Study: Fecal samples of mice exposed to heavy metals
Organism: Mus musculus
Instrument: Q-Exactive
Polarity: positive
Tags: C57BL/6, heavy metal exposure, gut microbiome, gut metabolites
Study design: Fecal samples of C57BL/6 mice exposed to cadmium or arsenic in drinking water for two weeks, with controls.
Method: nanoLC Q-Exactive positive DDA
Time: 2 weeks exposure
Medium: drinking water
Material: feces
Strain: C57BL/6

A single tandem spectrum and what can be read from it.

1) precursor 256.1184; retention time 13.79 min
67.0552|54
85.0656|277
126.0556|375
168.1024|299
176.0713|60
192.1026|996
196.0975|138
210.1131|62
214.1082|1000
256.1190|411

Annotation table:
1 (256.1184): Ion formula C12H18NO5+; adduct and structure open.
Assigned peaks: m/z 67.0552 C5H7+; m/z 85.0656 C5H9O+; m/z 126.0556 C6H8NO2+; m/z 168.1024 C9H14NO2+ loss of C3H4O3; m/z 176.0713 C10H10NO2+ loss of C2H8O3; m/z 192.1026 C11H14NO2+ loss of CH2O2 + H2O; m/z 196.0975 C10H14NO3+ loss of C2H4O2; m/z 210.1131 C11H16NO3+ loss of CH2O2; m/z 214.1082 C10H16NO4+ loss of C2H2O; m/z 256.1190 C12H18NO5+ precursor
